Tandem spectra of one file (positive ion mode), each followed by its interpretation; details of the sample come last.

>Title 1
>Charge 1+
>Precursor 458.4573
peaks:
127.111: I = 2
387.398: I = 8 "C28H51+ (loss of H9NO3)"
393.412: I = 3
405.410: I = 15 "C28H53O+ (loss of 2 H2O + NH3)"
423.419: I = 100 "C28H55O2+ (loss of H2O + NH3)"
441.430: I = 61 "C28H57O3+ (loss of NH3)"
458.457: I = 10 "C28H60NO3+ precursor"
//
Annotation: Ion formula C28H60NO3+; adduct and structure open. tR 5.0 min.

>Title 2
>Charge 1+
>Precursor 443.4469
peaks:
67.055: I = 5 "C5H7+"
69.069: I = 5 "C5H9+"
81.072: I = 7
83.087: I = 5
95.086: I = 8
97.101: I = 8 "C7H13+"
109.103: I = 9
111.117: I = 10 "C8H15+"
123.116: I = 7 "C9H15+"
125.132: I = 8 "C9H17+"
137.131: I = 6
195.207: I = 4
279.308: I = 5
389.414: I = 46 "C28H53+ (loss of 3 H2O)"
407.422: I = 87 "C28H55O+ (loss of 2 H2O)"
425.435: I = 100 "C28H57O2+ (loss of H2O)"
426.443: I = 7
443.445: I = 49 "C28H59O3+ precursor"
//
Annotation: Ion C28H59O3+, likely [M+H]+ of C28H58O3; structure open. Likely class: Fatty Acyls. tR 4.9 min.
Ranked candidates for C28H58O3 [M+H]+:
  octacosane-1,3,27-triol, CC(O)CCCCCCCCCCCCCCCCCCCCCCCC(O)CCO, p=0.08
  octacosane-1,10,28-triol, OCCCCCCCCCCCCCCCCCCC(O)CCCCCCCCCO, p=0.07
  not listed, p=0.85

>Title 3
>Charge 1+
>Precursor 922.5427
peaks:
645.487: I = 100
905.521: I = 17 "C49H78O13P+ (loss of NH3)"
922.541: I = 32 "C49H81NO13P+ precursor"
//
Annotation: Level 3: PI 40:9 | C49H77O13P | [M+NH4]+. tR 4.4 min.

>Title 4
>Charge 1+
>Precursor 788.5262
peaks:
184.073: I = 3
361.274: I = 8 "C23H37O3+"
603.534: I = 91 "C39H71O4+"
647.503: I = 79 "C43H67O4+"
730.538: I = 16
788.531: I = 100
//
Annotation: Fragments are those of a phosphatidylethanolamine. Mass fits PE 40:8, C45H74NO8P, as [M+H]+. tR 6.1 min.

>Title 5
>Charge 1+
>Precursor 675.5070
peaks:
184.073: I = 8 "C5H15NO4P+"
206.190: I = 19 "C14H24N+"
516.477: I = 100 "C34H62NO2+"
534.487: I = 22 "C34H64NO3+"
657.496: I = 34 "C36H70N2O6P+ (loss of H2O)"
675.511: I = 48 "C36H72N2O7P+ precursor"
//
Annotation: Ion formula C36H72N2O7P+; adduct and structure open. Likely class: Organic phosphoric acids and derivatives. tR 5.6 min.

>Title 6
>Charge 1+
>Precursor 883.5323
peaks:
339.287: I = 7 "C21H39O3+"
439.374: I = 6
440.378: I = 5
441.388: I = 4
464.423: I = 2
465.428: I = 10 "C30H57O3+"
581.304: I = 3
623.503: I = 100
883.526: I = 87 "C47H80O13P+ precursor"
//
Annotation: Ion C47H80O13P+, likely [M+H]+ of C47H79O13P; structure open. tR 5.0 min.

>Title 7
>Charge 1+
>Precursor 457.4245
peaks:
69.071: I = 3
81.071: I = 2
83.086: I = 3
95.086: I = 3
97.101: I = 5 "C7H13+"
109.102: I = 2
111.117: I = 3
123.116: I = 2
361.381: I = 8 "C26H49+ (loss of C2H8O4)"
379.393: I = 4 "C26H51O+ (loss of C2H6O3)"
403.395: I = 2
421.403: I = 69 "C28H53O2+ (loss of 2 H2O)"
439.414: I = 100 "C28H55O3+ (loss of H2O)"
457.424: I = 17 "C28H57O4+ precursor"
//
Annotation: Ion formula C28H57O4+; adduct and structure open. Likely class: Fatty Acyls. tR 4.6 min.

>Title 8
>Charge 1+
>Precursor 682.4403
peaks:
59.063: I = 1
120.966: I = 1
164.008: I = 4 "C2H8NNaO4P+"
383.236: I = 1
383.250: I = 1
403.358: I = 1 "C27H47O2+"
428.226: I = 1
439.371: I = 1
439.389: I = 1 "C29H52NaO+"
519.441: I = 7 "C33H59O4+"
541.425: I = 10
639.400: I = 7 "C33H61NaO8P+ (loss of C2H5N)"
665.463: I = 1
665.543: I = 1
682.442: I = 100 "C35H66NNaO8P+ precursor"
//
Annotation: [M+Na]+ of PE 30:2, C35H66NO8P. tR 5.1 min.

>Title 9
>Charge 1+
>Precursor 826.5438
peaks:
549.488: I = 100 "C35H65O4+"
809.518: I = 19 "C41H78O13P+ (loss of NH3)"
826.545: I = 28 "C41H81NO13P+ precursor"
//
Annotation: Ion C41H81NO13P+, likely [M+NH4]+ of C41H77O13P; structure open. Likely class: Glycerophospholipids. tR 5.1 min.

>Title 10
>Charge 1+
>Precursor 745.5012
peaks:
184.074: I = 20 "C9H12O4+•"
329.170: I = 2
337.277: I = 3
465.425: I = 7
466.427: I = 9
467.432: I = 4
573.487: I = 100 "C37H65O4+"
603.540: I = 3
604.556: I = 3
702.503: I = 3
727.497: I = 2
727.582: I = 6
745.504: I = 23 "C40H74O10P+ precursor"
//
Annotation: Ion formula probably C40H74O10P+. tR 4.9 min.

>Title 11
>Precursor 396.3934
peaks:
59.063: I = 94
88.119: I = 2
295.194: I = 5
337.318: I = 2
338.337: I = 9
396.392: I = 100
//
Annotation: No annotation. tR 4.6 min.

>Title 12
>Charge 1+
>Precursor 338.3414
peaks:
55.057: I = 1
57.072: I = 2
59.062: I = 2
69.071: I = 2
83.086: I = 2 "C6H11+"
95.086: I = 2 "C7H11+"
97.102: I = 2
109.101: I = 1 "C8H13+"
114.092: I = 1 "C6H12NO+"
121.100: I = 2 "C9H13+"
135.116: I = 3 "C10H15+"
149.131: I = 2 "C11H17+"
163.147: I = 2 "C12H19+"
254.247: I = 1 "C16H32NO+ (loss of C6H12)"
282.278: I = 1 "C18H36NO+ (loss of C4H8)"
303.303: I = 10 "C22H39+ (loss of H2O + NH3)"
321.314: I = 16 "C22H41O+ (loss of NH3)"
338.342: I = 100 "C22H44NO+ precursor"
//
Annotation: Ion formula C22H44NO+; adduct and structure open. Likely class: Fatty Acyls. tR 4.6 min.

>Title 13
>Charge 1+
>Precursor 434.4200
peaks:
57.036: I = 4
75.045: I = 9
97.101: I = 5 "C7H13+"
111.117: I = 4
139.148: I = 2
307.339: I = 5
325.346: I = 5 "C22H45O+"
381.375: I = 3
399.382: I = 100 "C25H51O3+ (loss of H2O + NH3)"
417.393: I = 56 "C25H53O4+ (loss of NH3)"
434.421: I = 73 "C25H56NO4+ precursor"
//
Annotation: Ion C25H56NO4+, likely [M+NH4]+ of C25H52O4; structure open. tR 5.1 min.
Ranked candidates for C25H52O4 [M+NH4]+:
  3-[(2R)-2-hydroxydocosoxy]propane-1,2-diol, CCCCCCCCCCCCCCCCCCCCC(O)COCC(O)CO, p=0.45
  not listed, p=0.55

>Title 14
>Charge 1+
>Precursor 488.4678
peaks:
69.071: I = 4 "C5H9+"
81.069: I = 3
83.086: I = 6 "C6H11+"
93.054: I = 4
95.085: I = 3
97.101: I = 10 "C7H13+"
109.102: I = 4
111.117: I = 8 "C8H15+"
123.116: I = 4 "C9H15+"
125.132: I = 5 "C9H17+"
137.132: I = 4
139.147: I = 3
206.189: I = 2
361.381: I = 42 "C26H49+"
379.399: I = 3
453.427: I = 47 "C29H57O3+ (loss of H2O + NH3)"
471.440: I = 100 "C29H59O4+ (loss of NH3)"
488.465: I = 41 "C29H62NO4+ precursor"
//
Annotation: Ion C29H62NO4+, likely [M+NH4]+ of C29H58O4; structure open. tR 5.6 min.

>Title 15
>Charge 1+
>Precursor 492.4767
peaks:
69.070: I = 1
79.053: I = 1
101.113: I = 1
102.128: I = 4 "C6H16N+"
121.105: I = 1
208.203: I = 2
209.186: I = 1
308.292: I = 9
363.169: I = 2
391.293: I = 1
419.242: I = 1
474.467: I = 30 "C32H60NO+ (loss of H2O)"
475.314: I = 1
492.473: I = 100 "C32H62NO2+ precursor"
//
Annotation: Ion formula C32H62NO2+; adduct and structure open. May be an in-source fragment. tR 5.3 min.

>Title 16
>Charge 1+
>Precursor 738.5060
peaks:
311.258: I = 10 "C19H35O3+"
597.487: I = 100 "C39H65O4+"
738.506: I = 63 "C41H73NO8P+ precursor"
//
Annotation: Ion formula C41H73NO8P+; adduct and structure open. Likely class: Glycerophospholipids. tR 5.9 min.

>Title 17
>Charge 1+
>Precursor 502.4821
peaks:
83.085: I = 3
97.101: I = 4 "C7H13+"
111.116: I = 4
123.117: I = 2
389.414: I = 10 "C28H53+"
407.423: I = 7 "C28H55O+ (loss of C2H9NO3)"
431.427: I = 2
449.435: I = 66 "C30H57O2+ (loss of 2 H2O + NH3)"
467.446: I = 100 "C30H59O3+ (loss of H2O + NH3)"
485.457: I = 27 "C30H61O4+ (loss of NH3)"
502.483: I = 4 "C30H64NO4+ precursor"
//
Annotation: Ion C30H64NO4+, likely [M+NH4]+ of C30H60O4; structure open. tR 5.4 min.

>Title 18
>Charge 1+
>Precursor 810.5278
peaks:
339.290: I = 11 "C21H39O3+"
625.519: I = 100
810.529: I = 51 "C44H77NO10P+ precursor"
//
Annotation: Ion formula C44H77NO10P+; adduct and structure open. Likely class: Glycerophospholipids. tR 5.4 min.

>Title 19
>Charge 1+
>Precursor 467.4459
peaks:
55.057: I = 1
57.072: I = 1
69.071: I = 3
81.071: I = 3
83.086: I = 4
95.086: I = 4 "C7H11+"
97.102: I = 6 "C7H13+"
109.101: I = 3 "C8H13+"
111.118: I = 4
123.118: I = 3 "C9H15+"
125.132: I = 3 "C9H17+"
137.132: I = 2
389.414: I = 13 "C28H53+ (loss of C2H6O3)"
407.424: I = 10 "C28H55O+ (loss of C2H4O2)"
431.427: I = 2
449.436: I = 68 "C30H57O2+ (loss of H2O)"
467.446: I = 100 "C30H59O3+ precursor"
//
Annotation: Ion formula C30H59O3+; adduct and structure open. Likely class: Fatty Acyls. tR 5.3 min.

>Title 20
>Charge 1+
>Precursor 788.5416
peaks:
599.502: I = 100 "C39H67O4+"
603.535: I = 3
771.518: I = 13 "C42H76O10P+ (loss of NH3)"
788.541: I = 31 "C42H79NO10P+ precursor"
//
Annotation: Ion C42H79NO10P+, likely [M+NH4]+ of C42H75O10P; structure open. Likely class: Glycerophospholipids. tR 5.1 min.

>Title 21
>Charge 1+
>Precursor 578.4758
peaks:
135.117: I = 2
147.114: I = 2
189.161: I = 2
233.190: I = 3 "C16H25O+"
243.208: I = 2
254.247: I = 3 "C16H32NO+"
261.222: I = 6 "C18H29O+"
281.213: I = 7 "C20H27N+•"
283.227: I = 25 "C17H31O3+"
307.227: I = 10 "C19H31O3+"
311.257: I = 24 "C19H35O3+"
335.259: I = 33 "C21H35O3+"
337.274: I = 41 "C21H37O3+"
522.431: I = 2
543.439: I = 46 "C35H59O4+ (loss of H2O + NH3)"
543.477: I = 4
561.450: I = 39 "C35H61O5+ (loss of NH3)"
578.478: I = 100 "C35H64NO5+ precursor"
//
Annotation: Lipid: DG 32:4 (C35H60O5, [M+NH4]+). Only the total of carbons and double bonds is known. tR 6.2 min.

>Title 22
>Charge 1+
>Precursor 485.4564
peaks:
69.072: I = 3
81.072: I = 3
83.087: I = 5
95.087: I = 3
97.102: I = 7 "C7H13+"
109.101: I = 3
111.117: I = 4 "C8H15+"
123.116: I = 3
125.133: I = 3
137.132: I = 2
389.414: I = 14 "C28H53+ (loss of C2H8O4)"
407.425: I = 9 "C28H55O+ (loss of C2H6O3)"
431.425: I = 3
449.436: I = 93 "C30H57O2+ (loss of 2 H2O)"
450.442: I = 2
467.446: I = 100 "C30H59O3+ (loss of H2O)"
468.448: I = 3
485.457: I = 20 "C30H61O4+ precursor"
//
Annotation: Ion formula C30H61O4+; adduct and structure open. Likely class: Fatty Acyls. tR 5.3 min.

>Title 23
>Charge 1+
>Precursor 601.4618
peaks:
149.075: I = 5 "C5H13N2OS+"
261.124: I = 2
394.369: I = 19 "C25H48NO2+"
471.399: I = 100
583.448: I = 49 "C33H63N2O4S+ (loss of H2O)"
601.461: I = 44 "C33H65N2O5S+ precursor"
//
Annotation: Ion C33H65N2O5S+, likely [M+H]+ of C33H64N2O5S; structure open. Likely class: Fatty Acyls. tR 5.8 min.
Ranked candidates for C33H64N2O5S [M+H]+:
  CCCCCCCCCCCCCCCCCCCCCC(=O)SCCNC(=O)CCNC(=O)C(O)C(C)(C)CO (in silico), p=0.19
  not listed, p=0.81

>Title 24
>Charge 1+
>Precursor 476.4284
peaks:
57.038: I = 3
117.054: I = 17 "C5H9O3+"
143.105: I = 2
423.393: I = 3
441.393: I = 100 "C27H53O4+ (loss of H2O + NH3)"
459.403: I = 11 "C27H55O5+ (loss of NH3)"
459.443: I = 2
//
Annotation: Ion C27H58NO5+, likely [M+NH4]+ of C27H54O5; structure open. tR 5.2 min.

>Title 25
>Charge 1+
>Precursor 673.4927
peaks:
184.072: I = 42 "C5H15NO4P+"
206.192: I = 16
514.460: I = 100 "C34H60NO2+"
532.469: I = 17
655.483: I = 38 "C36H68N2O6P+ (loss of H2O)"
//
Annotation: Ion formula C36H70N2O7P+; adduct and structure open. Likely class: Organic phosphoric acids and derivatives. tR 4.9 min.

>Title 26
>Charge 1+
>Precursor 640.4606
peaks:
121.065: I = 20 "C8H9O+"
201.022: I = 10 "C8H9O4S+"
405.418: I = 1
543.481: I = 8
560.503: I = 30 "C36H66NO3+ (loss of SO3)"
623.432: I = 16 "C36H63O6S+ (loss of NH3)"
623.492: I = 1
638.448: I = 1
640.461: I = 100 "C36H66NO6S+ precursor"
//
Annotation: Ion C36H66NO6S+, likely [M+H]+ of C36H65NO6S; structure open. tR 5.9 min.
Ranked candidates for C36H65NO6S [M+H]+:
  O=C(CCCCCCCCCCCCCCCCCCCCCCCCCCCO)NCCc1ccc(OS(=O)(=O)O)cc1 (in silico), p=0.20
  not listed, p=0.80

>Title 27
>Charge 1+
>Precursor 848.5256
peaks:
311.271: I = 3
458.355: I = 3
549.497: I = 18 "C32H70O4P+"
551.505: I = 6
571.470: I = 100 "C37H63O4+"
571.510: I = 8 "C38H67O3+"
575.487: I = 8 "C33H67O7+"
575.519: I = 5 "C41H67O+"
577.519: I = 14 "C37H69O4+"
645.507: I = 3
831.466: I = 4
831.508: I = 17
848.527: I = 30 "C43H79NO13P+ precursor"
//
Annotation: PI 34:4, C43H75O13P, [M+NH4]+; phosphatidylinositol by its class-specific fragments. tR 4.4 min.

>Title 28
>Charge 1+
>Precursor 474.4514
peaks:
81.071: I = 2
95.086: I = 2
97.101: I = 3
111.117: I = 2
137.132: I = 2
361.379: I = 8
379.392: I = 5 "C26H51O+ (loss of C2H9NO3)"
421.401: I = 50 "C28H53O2+ (loss of 2 H2O + NH3)"
439.413: I = 100 "C28H55O3+ (loss of H2O + NH3)"
457.424: I = 25 "C28H57O4+ (loss of NH3)"
474.446: I = 4 "C28H60NO4+ precursor"
//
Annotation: Ion C28H60NO4+, likely [M+NH4]+ of C28H56O4; structure open. Likely class: Fatty Acyls. tR 4.6 min.

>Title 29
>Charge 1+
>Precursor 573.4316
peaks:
149.073: I = 4 "C5H13N2OS+"
261.126: I = 2
366.332: I = 12
443.363: I = 100 "C28H47N2O2+"
513.309: I = 2
555.418: I = 41 "C31H59N2O4S+ (loss of H2O)"
//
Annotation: Ion C31H61N2O5S+, likely [M+H]+ of C31H60N2O5S; structure open. Likely class: Fatty Acyls. tR 5.0 min.
Ranked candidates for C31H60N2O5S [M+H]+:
  CCCCCCCCCCCCCCCCCCCC(=O)SCCNC(=O)CCNC(=O)C(O)C(C)(C)CO (in silico), p=0.21
  not listed, p=0.79

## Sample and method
Species: Aedes albopictus
Material: eggs
Treatment: short day photoperiod (8h light:16h dark), diapause
Time: 11 days post-oviposition
Method: QTOF positive mode
Data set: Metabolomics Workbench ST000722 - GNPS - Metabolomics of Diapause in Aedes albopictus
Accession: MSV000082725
